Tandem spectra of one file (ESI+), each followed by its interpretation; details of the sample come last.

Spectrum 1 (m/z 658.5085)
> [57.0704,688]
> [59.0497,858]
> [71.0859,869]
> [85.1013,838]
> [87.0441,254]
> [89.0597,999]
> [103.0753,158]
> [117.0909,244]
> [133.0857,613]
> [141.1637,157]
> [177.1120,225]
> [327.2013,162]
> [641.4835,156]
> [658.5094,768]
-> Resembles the [M+NH4]+ spectrum of Polidocanol (CCCCCCCCCCCCOCCOCCOCCOCCOCCOCCOCCOCCOCCO, m/z 600.4681); the precursor differs by +C3H6O. Ion C33H72NO11+, neutral C33H68O11. The formula is firmer than the structure. RT = 14.4 min Collision energy 30.
Annotated peaks: m/z 658.5094 C33H72NO11+ precursor; m/z 641.4835 C33H69O11+ loss of NH3; m/z 327.2013 C14H31O8+; m/z 177.1120 C8H17O4+; m/z 117.0909 C6H13O2+; m/z 103.0753 C5H11O2+; m/z 89.0597 C4H9O2+; m/z 87.0441 C4H7O2+; m/z 85.1013 C6H13+; m/z 71.0859 C5H11+; m/z 57.0704 C4H9+

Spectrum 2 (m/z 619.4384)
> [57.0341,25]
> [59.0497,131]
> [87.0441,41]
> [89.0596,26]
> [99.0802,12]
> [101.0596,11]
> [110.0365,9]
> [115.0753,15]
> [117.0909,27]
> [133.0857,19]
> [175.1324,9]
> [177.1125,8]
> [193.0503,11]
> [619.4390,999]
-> C31H64NaO10+; most likely C31H64O10 as [M+Na]+. No structure assigned. Likely class: Organooxygen compounds. Another ion of the same compound would help confirm this. Confidence 0.90. RT = 14.5 min Collision energy 30.
Annotated peaks: m/z 619.4390 C31H64NaO10+ precursor; m/z 193.0503 C10H9O4+; m/z 177.1125 C8H17O4+; m/z 175.1324 C9H19O3+; m/z 117.0909 C6H13O2+; m/z 115.0753 C6H11O2+; m/z 101.0596 C5H9O2+; m/z 99.0802 C6H11O+; m/z 89.0596 C4H9O2+; m/z 87.0441 C4H7O2+; m/z 59.0497 C3H7O+; m/z 57.0341 C3H5O+

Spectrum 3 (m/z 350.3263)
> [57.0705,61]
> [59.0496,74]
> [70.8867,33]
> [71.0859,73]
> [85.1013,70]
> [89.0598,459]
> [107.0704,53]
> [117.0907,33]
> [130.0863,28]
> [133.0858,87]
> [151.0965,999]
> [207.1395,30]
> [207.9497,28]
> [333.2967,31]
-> C19H44NO4+; most likely C19H40O4 as [M+NH4]+. No structure assigned. Likely class: Organooxygen compounds. Confidence 0.93. RT = 14.7 min Collision energy 30.
Annotated peaks: m/z 151.0965 C6H15O4+ loss of C13H29N; m/z 107.0704 C4H11O3+; m/z 85.1013 C6H13+; m/z 71.0859 C5H11+; m/z 59.0496 C3H7O+; m/z 57.0705 C4H9+
Ranked candidates for C19H40O4 [M+NH4]+: 2-[2-(2-tridecoxyethoxy)ethoxy]ethanol, CCCCCCCCCCCCCOCCOCCOCCO (0.50); 2-[2-(2-tridecan-2-yloxyethoxy)ethoxy]ethanol, CCCCCCCCCCCC(C)OCCOCCOCCO (0.09); other (0.41)

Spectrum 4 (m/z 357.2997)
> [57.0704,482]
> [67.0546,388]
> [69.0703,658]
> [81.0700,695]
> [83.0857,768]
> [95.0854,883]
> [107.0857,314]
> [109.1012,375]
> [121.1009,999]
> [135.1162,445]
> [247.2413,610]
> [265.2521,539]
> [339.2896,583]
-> Lipid MG 18:1 (C21H40O4, [M+H]+); chains and positions are not fixed. Confidence 0.92. RT = 14.9 min Collision energy 30.
Annotated peaks: m/z 339.2896 C21H39O3+ loss of H2O; m/z 265.2521 C18H33O+ loss of C3H8O3; m/z 247.2413 C18H31+ loss of C3H10O4; m/z 135.1162 C10H15+; m/z 121.1009 C9H13+; m/z 109.1012 C8H13+; m/z 107.0857 C8H11+; m/z 95.0854 C7H11+; m/z 83.0857 C6H11+; m/z 81.0700 C6H9+; m/z 69.0703 C5H9+; m/z 67.0546 C5H7+; m/z 57.0704 C4H9+

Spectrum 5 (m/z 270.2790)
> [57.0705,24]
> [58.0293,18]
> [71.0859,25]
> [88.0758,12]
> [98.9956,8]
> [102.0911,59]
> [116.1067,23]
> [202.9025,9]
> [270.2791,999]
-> C17H36NO+; most likely C17H35NO as [M+H]+. No structure assigned. Likely class: Fatty Acyls. Confidence 0.98. RT = 14.9 min Collision energy 30.
Annotated peaks: m/z 270.2791 C17H36NO+ precursor; m/z 116.1067 C6H14NO+ loss of C11H22; m/z 102.0911 C5H12NO+ loss of C12H24; m/z 88.0758 C4H10NO+ loss of C13H26; m/z 71.0859 C5H11+ loss of C12H25NO; m/z 58.0293 C2H4NO+; m/z 57.0705 C4H9+
Ranked candidates for C17H35NO [M+H]+: N-Methyl hexadecanamide, CCCCCCCCCCCCCCCC(=O)NC (0.46); other (0.54)

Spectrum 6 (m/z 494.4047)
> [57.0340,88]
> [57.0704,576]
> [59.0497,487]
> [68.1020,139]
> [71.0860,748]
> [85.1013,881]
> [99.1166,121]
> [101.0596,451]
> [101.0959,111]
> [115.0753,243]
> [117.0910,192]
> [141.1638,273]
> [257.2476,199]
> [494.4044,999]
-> C26H56NO7+; most likely C26H52O7 as [M+NH4]+. No structure assigned. Confidence 0.83. RT = 15.1 min Collision energy 30.
Annotated peaks: m/z 494.4044 C26H56NO7+ precursor; m/z 257.2476 C16H33O2+; m/z 141.1638 C10H21+; m/z 117.0910 C6H13O2+; m/z 115.0753 C6H11O2+; m/z 101.0959 C6H13O+; m/z 101.0596 C5H9O2+; m/z 99.1166 C7H15+; m/z 85.1013 C6H13+; m/z 71.0860 C5H11+; m/z 59.0497 C3H7O+; m/z 57.0704 C4H9+; m/z 57.0340 C3H5O+

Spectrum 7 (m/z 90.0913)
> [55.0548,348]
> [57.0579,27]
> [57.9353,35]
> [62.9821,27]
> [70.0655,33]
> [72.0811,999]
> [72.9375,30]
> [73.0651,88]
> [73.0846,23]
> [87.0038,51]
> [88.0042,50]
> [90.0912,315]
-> The ion is C4H12NO+. Confidence 1.00. RT = 18.1 min Collision energy 30.
Annotated peaks: m/z 90.0912 C4H12NO+ precursor; m/z 73.0651 C4H9O+ loss of NH3; m/z 72.0811 C4H10N+ loss of H2O; m/z 55.0548 C4H7+ loss of H2O + NH3
Ranked candidates for C4H11NO [M+H]+: 4-Amino-1-butanol, NCCCCO (0.12); other (0.88)

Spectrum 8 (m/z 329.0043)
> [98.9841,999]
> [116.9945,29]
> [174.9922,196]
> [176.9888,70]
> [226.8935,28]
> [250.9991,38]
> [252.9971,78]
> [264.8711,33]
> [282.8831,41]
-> C10H14KN2O4S2+; most likely C10H14N2O4S2 as [M+K]+. No structure assigned. Likely class: Benzene and substituted derivatives. Confidence 0.99. RT = 18.3 min Collision energy 30.
Annotated peaks: m/z 176.9888 C6H6KN2S+ loss of C4H8O4S; m/z 98.9841 C2H4KO2+

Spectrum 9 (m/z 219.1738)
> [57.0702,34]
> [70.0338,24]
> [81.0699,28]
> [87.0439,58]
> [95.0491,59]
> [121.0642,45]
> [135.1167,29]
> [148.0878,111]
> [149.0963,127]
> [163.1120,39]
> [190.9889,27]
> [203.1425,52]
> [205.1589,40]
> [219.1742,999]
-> The ion is C15H23O+. Confidence 1.00. RT = 20.0 min Collision energy 30.
Annotated peaks: m/z 219.1742 C15H23O+ precursor; m/z 205.1589 C14H21O+ loss of CH2; m/z 203.1425 C14H19O+ loss of CH4; m/z 163.1120 C11H15O+ loss of C4H8; m/z 149.0963 C10H13O+ loss of C5H10; m/z 148.0878 C10H12O+•; m/z 135.1167 C10H15+ loss of C5H8O; m/z 121.0642 C8H9O+ loss of C7H14; m/z 95.0491 C6H7O+ loss of C9H16; m/z 81.0699 C6H9+ loss of C9H14O; m/z 57.0702 C4H9+ loss of C11H14O

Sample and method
Acquired on: Thermo Scientific Q Exactive Plus
